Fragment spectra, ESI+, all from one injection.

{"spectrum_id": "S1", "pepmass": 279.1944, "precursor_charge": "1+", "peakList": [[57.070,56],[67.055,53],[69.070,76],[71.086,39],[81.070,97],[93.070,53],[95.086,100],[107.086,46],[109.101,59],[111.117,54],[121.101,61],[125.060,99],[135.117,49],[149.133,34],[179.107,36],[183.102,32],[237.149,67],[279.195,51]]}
The ion is C17H27O3+. (p = 0.99). tR 3.5 min.
Peak assignments: 57.070: C4H9+; 67.055: C5H7+; 69.070: C5H9+; 71.086: C5H11+; 81.070: C6H9+; 93.070: C7H9+; 95.086: C7H11+; 107.086: C8H11+; 109.101: C8H13+; 111.117: C8H15+; 125.060: C7H9O2+; 135.117: C10H15+; 149.133: C11H17+; 179.107: C11H15O2+; 183.102: C10H15O3+ loss of C7H12; 237.149: C14H21O3+ loss of C3H6; 279.195: precursor

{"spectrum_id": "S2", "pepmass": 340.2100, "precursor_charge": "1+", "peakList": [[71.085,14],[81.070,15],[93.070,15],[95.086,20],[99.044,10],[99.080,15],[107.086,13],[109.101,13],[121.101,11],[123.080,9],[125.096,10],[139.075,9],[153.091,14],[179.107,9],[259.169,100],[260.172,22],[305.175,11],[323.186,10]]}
Ion C18H30NO5+, likely [M+NH4]+ of C18H26O5; structure open. (p = 0.94). tR 3.8 min.
Peak assignments: 71.085: C5H11+; 81.070: C6H9+; 93.070: C7H9+; 95.086: C7H11+; 99.044: C5H7O2+; 99.080: C6H11O+; 107.086: C8H11+; 109.101: C8H13+; 139.075: C8H11O2+; 153.091: C9H13O2+; 179.107: C11H15O2+; 259.169: C17H23O2+ loss of CH7NO3; 305.175: C18H25O4+ loss of H2O + NH3; 323.186: C18H27O5+ loss of NH3

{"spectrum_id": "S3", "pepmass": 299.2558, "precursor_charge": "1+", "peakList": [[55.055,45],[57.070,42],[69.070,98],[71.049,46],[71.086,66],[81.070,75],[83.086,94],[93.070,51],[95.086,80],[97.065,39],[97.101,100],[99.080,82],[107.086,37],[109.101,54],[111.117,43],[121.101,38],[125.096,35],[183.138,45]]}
The ion is C18H35O3+. (p = 1.00). tR 3.6 min.
Peak assignments: 55.055: C4H7+; 57.070: C4H9+; 69.070: C5H9+; 71.049: C4H7O+; 71.086: C5H11+; 81.070: C6H9+; 83.086: C6H11+; 93.070: C7H9+; 95.086: C7H11+; 97.065: C6H9O+; 97.101: C7H13+; 99.080: C6H11O+; 107.086: C8H11+; 109.101: C8H13+; 111.117: C8H15+; 183.138: C11H19O2+

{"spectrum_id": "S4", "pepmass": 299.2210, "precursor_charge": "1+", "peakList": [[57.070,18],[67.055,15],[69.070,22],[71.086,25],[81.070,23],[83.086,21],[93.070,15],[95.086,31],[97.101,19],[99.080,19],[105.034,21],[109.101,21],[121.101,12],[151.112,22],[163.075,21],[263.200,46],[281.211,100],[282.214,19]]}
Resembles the [M+H-H2O]+ spectrum of FA 18:1;O2 (m/z 297.2424); the precursor differs by +O -CH2. That gives C17H31O4+. The scaffold is a hypothesis. tR 3.8 min.
Peak assignments: 57.070: C4H9+; 67.055: C5H7+; 69.070: C5H9+; 71.086: C5H11+; 81.070: C6H9+; 83.086: C6H11+; 93.070: C7H9+; 95.086: C7H11+; 97.101: C7H13+; 99.080: C6H11O+; 109.101: C8H13+; 151.112: C10H15O+; 263.200: C17H27O2+ loss of 2 H2O; 281.211: C17H29O3+ loss of H2O

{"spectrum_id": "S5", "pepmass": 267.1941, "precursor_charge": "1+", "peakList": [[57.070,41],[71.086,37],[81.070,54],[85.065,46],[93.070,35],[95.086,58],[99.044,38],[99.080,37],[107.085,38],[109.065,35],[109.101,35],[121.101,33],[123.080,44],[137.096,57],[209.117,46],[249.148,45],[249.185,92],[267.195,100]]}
Ion C16H27O3+, likely [M+H]+ of C16H26O3; structure open. (p = 0.82). tR 3.5 min.
Peak assignments: 57.070: C4H9+; 71.086: C5H11+; 81.070: C6H9+; 85.065: C5H9O+; 93.070: C7H9+; 95.086: C7H11+; 99.044: C5H7O2+; 99.080: C6H11O+; 107.085: C8H11+; 109.065: C7H9O+; 109.101: C8H13+; 137.096: C9H13O+; 209.117: C12H17O3+ loss of C4H10; 249.185: C16H25O2+ loss of H2O; 267.195: precursor

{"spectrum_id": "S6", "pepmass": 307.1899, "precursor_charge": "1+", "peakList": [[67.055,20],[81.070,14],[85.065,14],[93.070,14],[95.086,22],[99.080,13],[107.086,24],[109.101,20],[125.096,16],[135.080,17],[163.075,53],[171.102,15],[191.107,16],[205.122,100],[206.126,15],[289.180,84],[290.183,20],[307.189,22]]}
The ion is C18H27O4+. May be an in-source fragment. (p = 1.00). tR 3.4 min.
Peak assignments: 67.055: C5H7+; 81.070: C6H9+; 85.065: C5H9O+; 93.070: C7H9+; 95.086: C7H11+; 99.080: C6H11O+; 107.086: C8H11+; 109.101: C8H13+; 163.075: C10H11O2+; 171.102: C9H15O3+; 191.107: C12H15O2+; 205.122: C13H17O2+; 289.180: C18H25O3+ loss of H2O; 307.189: precursor

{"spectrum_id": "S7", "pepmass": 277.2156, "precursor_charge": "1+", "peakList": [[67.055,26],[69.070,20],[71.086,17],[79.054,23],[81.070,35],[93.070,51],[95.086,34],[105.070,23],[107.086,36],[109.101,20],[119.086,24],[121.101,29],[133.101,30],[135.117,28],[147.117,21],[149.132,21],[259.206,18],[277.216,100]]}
The ion is C18H29O2+. (p = 1.00). tR 3.8 min.
Peak assignments: 67.055: C5H7+; 69.070: C5H9+; 71.086: C5H11+; 79.054: C6H7+; 81.070: C6H9+; 93.070: C7H9+; 95.086: C7H11+; 105.070: C8H9+; 107.086: C8H11+; 109.101: C8H13+; 119.086: C9H11+; 135.117: C10H15+; 147.117: C11H15+; 149.132: C11H17+; 259.206: C18H27O+ loss of H2O; 277.216: precursor

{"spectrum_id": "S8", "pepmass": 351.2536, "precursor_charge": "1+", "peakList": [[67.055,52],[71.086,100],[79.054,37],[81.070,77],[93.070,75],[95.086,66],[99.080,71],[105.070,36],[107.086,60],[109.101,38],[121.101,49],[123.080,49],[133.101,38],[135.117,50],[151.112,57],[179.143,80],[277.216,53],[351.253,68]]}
The ion is C21H35O4+. (p = 1.00). tR 4.0 min.
Peak assignments: 67.055: C5H7+; 71.086: C5H11+; 79.054: C6H7+; 81.070: C6H9+; 93.070: C7H9+; 95.086: C7H11+; 99.080: C6H11O+; 105.070: C8H9+; 107.086: C8H11+; 109.101: C8H13+; 135.117: C10H15+; 151.112: C10H15O+; 179.143: C12H19O+; 277.216: C18H29O2+ loss of C3H6O2; 351.253: precursor

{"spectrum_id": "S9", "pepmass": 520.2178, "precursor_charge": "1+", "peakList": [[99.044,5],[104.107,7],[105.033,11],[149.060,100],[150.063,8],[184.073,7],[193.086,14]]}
Ion C26H34NO10+, likely [M+NH4]+ of C26H30O10; structure open. Likely class: Benzene and substituted derivatives. (p = 0.97). tR 3.9 min.
Candidates for C26H30O10 [M+NH4]+, with the chance of each: O=C(CCC(=O)OCCOCCOC(=O)c1ccccc1)OCCOCCOC(=O)c1ccccc1 (in silico) (0.23); none of these (0.77)
Peak assignments: 99.044: C5H7O2+; 105.033: C7H5O+; 149.060: C9H9O2+; 193.086: C11H13O3+

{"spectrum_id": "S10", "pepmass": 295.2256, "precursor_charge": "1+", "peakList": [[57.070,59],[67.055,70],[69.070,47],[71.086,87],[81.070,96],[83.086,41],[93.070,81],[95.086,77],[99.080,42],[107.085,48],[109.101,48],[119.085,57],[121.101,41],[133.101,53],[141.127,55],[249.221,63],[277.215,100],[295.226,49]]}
The ion is C18H31O3+. Likely class: Fatty Acyls. (p = 1.00). tR 3.8 min.
Peak assignments: 57.070: C4H9+; 67.055: C5H7+; 69.070: C5H9+; 71.086: C5H11+; 81.070: C6H9+; 83.086: C6H11+; 93.070: C7H9+; 95.086: C7H11+; 99.080: C6H11O+; 107.085: C8H11+; 109.101: C8H13+; 119.085: C9H11+; 141.127: C9H17O+; 249.221: C17H29O+ loss of CH2O2; 277.215: C18H29O2+ loss of H2O; 295.226: precursor

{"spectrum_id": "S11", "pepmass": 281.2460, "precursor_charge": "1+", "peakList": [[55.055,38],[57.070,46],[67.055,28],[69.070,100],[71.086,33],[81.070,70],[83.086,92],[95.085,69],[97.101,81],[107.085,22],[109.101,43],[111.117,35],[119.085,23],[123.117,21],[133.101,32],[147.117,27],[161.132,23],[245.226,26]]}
The ion is C18H33O2+. (p = 1.00). tR 3.9 min.
Peak assignments: 55.055: C4H7+; 57.070: C4H9+; 67.055: C5H7+; 69.070: C5H9+; 71.086: C5H11+; 81.070: C6H9+; 83.086: C6H11+; 95.085: C7H11+; 97.101: C7H13+; 107.085: C8H11+; 109.101: C8H13+; 111.117: C8H15+; 119.085: C9H11+; 123.117: C9H15+; 147.117: C11H15+; 245.226: C18H29+ loss of 2 H2O

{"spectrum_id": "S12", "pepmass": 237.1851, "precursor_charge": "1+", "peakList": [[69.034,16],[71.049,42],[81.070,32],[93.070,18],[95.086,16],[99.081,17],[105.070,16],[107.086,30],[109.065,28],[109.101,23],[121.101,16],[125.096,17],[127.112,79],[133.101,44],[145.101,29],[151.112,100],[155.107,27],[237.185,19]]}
The ion is C15H25O2+. (p = 1.00). tR 3.4 min.
Peak assignments: 69.034: C4H5O+; 71.049: C4H7O+; 81.070: C6H9+; 93.070: C7H9+; 95.086: C7H11+; 99.081: C6H11O+; 105.070: C8H9+; 107.086: C8H11+; 109.065: C7H9O+; 109.101: C8H13+; 127.112: C8H15O+; 151.112: C10H15O+ loss of C5H10O; 155.107: C9H15O2+ loss of C6H10; 237.185: precursor

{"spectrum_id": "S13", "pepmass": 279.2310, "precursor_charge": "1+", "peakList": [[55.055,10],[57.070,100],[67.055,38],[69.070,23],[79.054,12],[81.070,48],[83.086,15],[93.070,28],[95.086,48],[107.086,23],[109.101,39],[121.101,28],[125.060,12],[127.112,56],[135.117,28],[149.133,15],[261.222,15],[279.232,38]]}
The ion is C18H31O2+. (p = 1.00). tR 3.5 min.
Peak assignments: 55.055: C4H7+; 57.070: C4H9+; 67.055: C5H7+; 69.070: C5H9+; 79.054: C6H7+; 81.070: C6H9+; 83.086: C6H11+; 93.070: C7H9+; 95.086: C7H11+; 107.086: C8H11+; 109.101: C8H13+; 125.060: C7H9O2+; 127.112: C8H15O+; 135.117: C10H15+; 149.133: C11H17+; 261.222: C18H29O+ loss of H2O; 279.232: precursor

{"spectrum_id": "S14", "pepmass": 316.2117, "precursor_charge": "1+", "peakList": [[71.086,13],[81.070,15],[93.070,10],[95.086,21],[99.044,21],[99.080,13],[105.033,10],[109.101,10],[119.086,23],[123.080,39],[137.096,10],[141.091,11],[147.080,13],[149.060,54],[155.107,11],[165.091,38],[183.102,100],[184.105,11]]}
The ion is C16H30NO5+. (p = 0.97). tR 3.5 min.
Peak assignments: 71.086: C5H11+; 81.070: C6H9+; 93.070: C7H9+; 95.086: C7H11+; 99.044: C5H7O2+; 99.080: C6H11O+; 105.033: C7H5O+; 109.101: C8H13+; 119.086: C9H11+; 137.096: C9H13O+; 141.091: C8H13O2+; 147.080: C10H11O+; 149.060: C9H9O2+; 155.107: C9H15O2+; 165.091: C10H13O2+; 183.102: C10H15O3+

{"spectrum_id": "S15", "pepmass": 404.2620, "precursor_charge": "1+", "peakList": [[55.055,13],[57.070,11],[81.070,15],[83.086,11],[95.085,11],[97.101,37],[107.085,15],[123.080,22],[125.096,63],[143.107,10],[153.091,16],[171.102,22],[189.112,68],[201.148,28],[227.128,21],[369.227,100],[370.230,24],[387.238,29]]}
Ion C20H38NO7+, likely [M+NH4]+ of C20H34O7; structure open. (p = 0.96). tR 3.7 min.
Peak assignments: 55.055: C4H7+; 57.070: C4H9+; 81.070: C6H9+; 83.086: C6H11+; 95.085: C7H11+; 97.101: C7H13+; 107.085: C8H11+; 143.107: C8H15O2+; 153.091: C9H13O2+; 171.102: C9H15O3+; 189.112: C9H17O4+; 201.148: C11H21O3+; 227.128: C12H19O4+; 369.227: C20H33O6+ loss of H2O + NH3; 387.238: C20H35O7+ loss of NH3

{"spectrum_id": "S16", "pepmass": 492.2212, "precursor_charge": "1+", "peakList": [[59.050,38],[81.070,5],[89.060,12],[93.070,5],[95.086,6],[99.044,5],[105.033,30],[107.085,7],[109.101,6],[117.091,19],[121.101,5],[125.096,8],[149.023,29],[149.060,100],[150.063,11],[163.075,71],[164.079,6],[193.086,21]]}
Ion C25H34NO9+, likely [M+NH4]+ of C25H30O9; structure open. (p = 0.95). tR 3.6 min.
Peak assignments: 59.050: C3H7O+; 81.070: C6H9+; 89.060: C4H9O2+; 93.070: C7H9+; 95.086: C7H11+; 99.044: C5H7O2+; 105.033: C7H5O+; 107.085: C8H11+; 109.101: C8H13+; 117.091: C6H13O2+; 149.023: C8H5O3+; 149.060: C9H9O2+; 163.075: C10H11O2+; 193.086: C11H13O3+

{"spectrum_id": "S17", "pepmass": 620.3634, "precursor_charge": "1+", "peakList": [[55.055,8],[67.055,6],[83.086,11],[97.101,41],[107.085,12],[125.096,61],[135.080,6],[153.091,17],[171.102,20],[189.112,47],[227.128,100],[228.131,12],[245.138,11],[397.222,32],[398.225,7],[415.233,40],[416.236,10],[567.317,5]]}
Ion formula probably C30H54NO12+. tR 3.6 min.
Peak assignments: 55.055: C4H7+; 67.055: C5H7+; 83.086: C6H11+; 97.101: C7H13+; 107.085: C8H11+; 153.091: C9H13O2+; 171.102: C9H15O3+; 189.112: C9H17O4+; 227.128: C12H19O4+; 245.138: C12H21O5+; 397.222: C21H33O7+; 415.233: C21H35O8+; 567.317: C30H47O10+ loss of 2 H2O + NH3

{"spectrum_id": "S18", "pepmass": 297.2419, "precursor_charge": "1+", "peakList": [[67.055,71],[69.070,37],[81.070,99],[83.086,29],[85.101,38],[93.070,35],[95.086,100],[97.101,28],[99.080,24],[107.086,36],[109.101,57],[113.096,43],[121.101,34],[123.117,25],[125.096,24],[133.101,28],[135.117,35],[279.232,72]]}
The ion is C18H33O3+. (p = 1.00). tR 3.4 min.
Peak assignments: 67.055: C5H7+; 69.070: C5H9+; 81.070: C6H9+; 83.086: C6H11+; 85.101: C6H13+; 93.070: C7H9+; 95.086: C7H11+; 97.101: C7H13+; 99.080: C6H11O+; 107.086: C8H11+; 109.101: C8H13+; 113.096: C7H13O+; 123.117: C9H15+; 135.117: C10H15+; 279.232: C18H31O2+ loss of H2O

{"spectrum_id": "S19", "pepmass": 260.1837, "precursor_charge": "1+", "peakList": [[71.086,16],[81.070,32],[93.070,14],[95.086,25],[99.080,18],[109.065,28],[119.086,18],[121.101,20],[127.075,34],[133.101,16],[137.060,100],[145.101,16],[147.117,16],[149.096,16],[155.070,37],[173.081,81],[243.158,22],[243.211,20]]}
Ion C13H26NO4+, likely [M+NH4]+ of C13H22O4; structure open. (p = 0.97). tR 3.6 min.
Peak assignments: 71.086: C5H11+; 81.070: C6H9+; 93.070: C7H9+; 95.086: C7H11+; 99.080: C6H11O+; 109.065: C7H9O+; 119.086: C9H11+; 127.075: C7H11O2+; 137.060: C8H9O2+; 145.101: C11H13+; 147.117: C11H15+; 173.081: C8H13O4+ loss of C5H13N

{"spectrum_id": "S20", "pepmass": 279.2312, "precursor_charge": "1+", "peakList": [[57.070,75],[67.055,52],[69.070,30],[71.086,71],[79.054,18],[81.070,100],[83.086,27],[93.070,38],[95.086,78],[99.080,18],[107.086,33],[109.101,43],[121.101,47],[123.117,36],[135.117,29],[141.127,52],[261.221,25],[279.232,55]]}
The ion is C18H31O2+. (p = 1.00). tR 4.0 min.
Peak assignments: 57.070: C4H9+; 67.055: C5H7+; 69.070: C5H9+; 71.086: C5H11+; 79.054: C6H7+; 81.070: C6H9+; 83.086: C6H11+; 93.070: C7H9+; 95.086: C7H11+; 99.080: C6H11O+; 107.086: C8H11+; 109.101: C8H13+; 123.117: C9H15+; 135.117: C10H15+; 141.127: C9H17O+; 261.221: C18H29O+ loss of H2O; 279.232: precursor

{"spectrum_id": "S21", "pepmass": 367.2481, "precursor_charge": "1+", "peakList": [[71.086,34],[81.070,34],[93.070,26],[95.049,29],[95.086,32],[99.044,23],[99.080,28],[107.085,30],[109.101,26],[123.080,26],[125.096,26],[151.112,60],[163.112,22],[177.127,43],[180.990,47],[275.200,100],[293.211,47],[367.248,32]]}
Ion C21H35O5+, likely [M+H]+ of C21H34O5; structure open. (p = 0.75). tR 3.7 min.
Peak assignments: 71.086: C5H11+; 81.070: C6H9+; 93.070: C7H9+; 95.049: C6H7O+; 95.086: C7H11+; 99.044: C5H7O2+; 99.080: C6H11O+; 107.085: C8H11+; 109.101: C8H13+; 151.112: C10H15O+; 163.112: C11H15O+; 177.127: C12H17O+; 275.200: C18H27O2+ loss of C3H8O3; 293.211: C18H29O3+ loss of C3H6O2; 367.248: precursor

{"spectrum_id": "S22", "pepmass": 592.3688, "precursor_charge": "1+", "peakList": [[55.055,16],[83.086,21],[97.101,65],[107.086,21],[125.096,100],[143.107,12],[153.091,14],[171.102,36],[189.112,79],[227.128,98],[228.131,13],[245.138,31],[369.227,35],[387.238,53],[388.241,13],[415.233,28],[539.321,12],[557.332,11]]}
Ion C29H54NO11+, likely [M+NH4]+ of C29H50O11; structure open. (p = 1.00). tR 3.6 min.
Peak assignments: 55.055: C4H7+; 83.086: C6H11+; 97.101: C7H13+; 107.086: C8H11+; 143.107: C8H15O2+; 153.091: C9H13O2+; 171.102: C9H15O3+; 189.112: C9H17O4+; 227.128: C12H19O4+; 245.138: C12H21O5+; 369.227: C20H33O6+; 387.238: C20H35O7+; 415.233: C21H35O8+; 539.321: C29H47O9+ loss of 2 H2O + NH3; 557.332: C29H49O10+ loss of H2O + NH3

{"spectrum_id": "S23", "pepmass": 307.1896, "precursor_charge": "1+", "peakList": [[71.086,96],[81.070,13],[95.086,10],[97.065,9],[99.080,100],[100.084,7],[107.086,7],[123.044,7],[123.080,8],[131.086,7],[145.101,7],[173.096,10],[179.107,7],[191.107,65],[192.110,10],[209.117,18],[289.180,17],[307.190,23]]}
The ion is C18H27O4+. (p = 1.00). tR 3.9 min.
Peak assignments: 71.086: C5H11+; 81.070: C6H9+; 95.086: C7H11+; 97.065: C6H9O+; 99.080: C6H11O+; 107.086: C8H11+; 123.044: C7H7O2+; 131.086: C10H11+; 145.101: C11H13+; 173.096: C12H13O+; 179.107: C11H15O2+; 191.107: C12H15O2+; 209.117: C12H17O3+ loss of C6H10O; 289.180: C18H25O3+ loss of H2O; 307.190: precursor

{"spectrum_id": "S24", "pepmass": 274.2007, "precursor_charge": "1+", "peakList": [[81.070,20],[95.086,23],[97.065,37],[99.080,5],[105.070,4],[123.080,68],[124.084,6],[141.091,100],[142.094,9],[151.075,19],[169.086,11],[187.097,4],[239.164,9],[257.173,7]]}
Ion C14H28NO4+, likely [M+NH4]+ of C14H24O4; structure open. (p = 0.99). tR 3.6 min.
Peak assignments: 81.070: C6H9+; 95.086: C7H11+; 97.065: C6H9O+; 99.080: C6H11O+; 105.070: C8H9+; 141.091: C8H13O2+; 187.097: C9H15O4+ loss of C5H13N; 239.164: C14H23O3+ loss of H2O + NH3; 257.173: C14H25O4+ loss of NH3

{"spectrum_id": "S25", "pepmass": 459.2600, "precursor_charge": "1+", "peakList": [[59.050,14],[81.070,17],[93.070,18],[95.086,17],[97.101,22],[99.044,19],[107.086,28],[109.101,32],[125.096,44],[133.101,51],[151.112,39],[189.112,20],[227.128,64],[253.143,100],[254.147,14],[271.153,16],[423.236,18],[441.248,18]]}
The ion is C23H39O9+. (p = 0.96). tR 3.3 min.
Peak assignments: 59.050: C3H7O+; 81.070: C6H9+; 93.070: C7H9+; 95.086: C7H11+; 97.101: C7H13+; 99.044: C5H7O2+; 107.086: C8H11+; 109.101: C8H13+; 151.112: C10H15O+; 189.112: C9H17O4+; 227.128: C12H19O4+; 253.143: C14H21O4+; 271.153: C14H23O5+; 423.236: C23H35O7+ loss of 2 H2O; 441.248: C23H37O8+ loss of H2O

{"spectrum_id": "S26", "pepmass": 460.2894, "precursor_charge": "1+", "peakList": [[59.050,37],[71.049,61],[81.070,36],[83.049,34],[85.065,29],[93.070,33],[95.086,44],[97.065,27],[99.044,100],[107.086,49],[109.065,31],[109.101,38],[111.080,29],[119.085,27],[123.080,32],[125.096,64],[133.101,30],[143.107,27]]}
Ion C23H42NO8+, likely [M+NH4]+ of C23H38O8; structure open. (p = 0.96). tR 3.5 min.
Peak assignments: 59.050: C3H7O+; 71.049: C4H7O+; 81.070: C6H9+; 83.049: C5H7O+; 85.065: C5H9O+; 93.070: C7H9+; 95.086: C7H11+; 97.065: C6H9O+; 99.044: C5H7O2+; 107.086: C8H11+; 109.065: C7H9O+; 109.101: C8H13+; 111.080: C7H11O+; 119.085: C9H11+; 143.107: C8H15O2+

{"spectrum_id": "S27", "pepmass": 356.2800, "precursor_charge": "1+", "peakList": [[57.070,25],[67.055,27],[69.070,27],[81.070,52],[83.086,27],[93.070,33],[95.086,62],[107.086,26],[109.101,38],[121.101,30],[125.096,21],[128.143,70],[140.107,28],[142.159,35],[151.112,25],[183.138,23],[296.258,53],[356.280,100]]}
Ion formula probably C20H38NO4+. (p = 0.80). tR 3.9 min.
Peak assignments: 57.070: C4H9+; 67.055: C5H7+; 69.070: C5H9+; 81.070: C6H9+; 83.086: C6H11+; 93.070: C7H9+; 95.086: C7H11+; 107.086: C8H11+; 109.101: C8H13+; 128.143: C8H18N+; 140.107: C8H14NO+; 142.159: C9H20N+; 151.112: C10H15O+; 183.138: C11H19O2+; 296.258: C18H34NO2+ loss of C2H4O2; 356.280: precursor

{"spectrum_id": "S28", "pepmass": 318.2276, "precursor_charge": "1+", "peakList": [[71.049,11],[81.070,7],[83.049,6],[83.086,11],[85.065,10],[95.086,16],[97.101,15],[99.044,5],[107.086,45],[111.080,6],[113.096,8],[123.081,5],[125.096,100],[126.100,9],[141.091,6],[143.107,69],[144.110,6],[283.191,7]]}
The ion is C16H32NO5+. (p = 0.99). tR 3.4 min.
Peak assignments: 71.049: C4H7O+; 81.070: C6H9+; 83.049: C5H7O+; 83.086: C6H11+; 85.065: C5H9O+; 95.086: C7H11+; 97.101: C7H13+; 99.044: C5H7O2+; 107.086: C8H11+; 111.080: C7H11O+; 113.096: C7H13O+; 141.091: C8H13O2+; 143.107: C8H15O2+; 283.191: C16H27O4+ loss of H2O + NH3

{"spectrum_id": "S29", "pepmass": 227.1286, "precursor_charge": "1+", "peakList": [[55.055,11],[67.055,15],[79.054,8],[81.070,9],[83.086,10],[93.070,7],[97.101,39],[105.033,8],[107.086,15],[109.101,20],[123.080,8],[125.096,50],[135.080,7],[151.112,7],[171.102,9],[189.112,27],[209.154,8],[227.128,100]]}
The ion is C12H19O4+. May be an in-source fragment. (p = 0.99). tR 3.9 min.
Peak assignments: 55.055: C4H7+; 67.055: C5H7+; 79.054: C6H7+; 81.070: C6H9+; 83.086: C6H11+; 93.070: C7H9+; 97.101: C7H13+; 105.033: C7H5O+; 107.086: C8H11+; 109.101: C8H13+; 151.112: C10H15O+ loss of C2H4O3; 171.102: C9H15O3+ loss of C3H4O; 189.112: C9H17O4+ loss of C3H2; 227.128: precursor

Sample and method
Organism: Homo sapiens
Instrument: Q Exactive
Run details: material: arm skin swab; time: day 4; method: C18 reverse phase, positive ESI, Q Exactive; extract: ethanol-water (9:1)
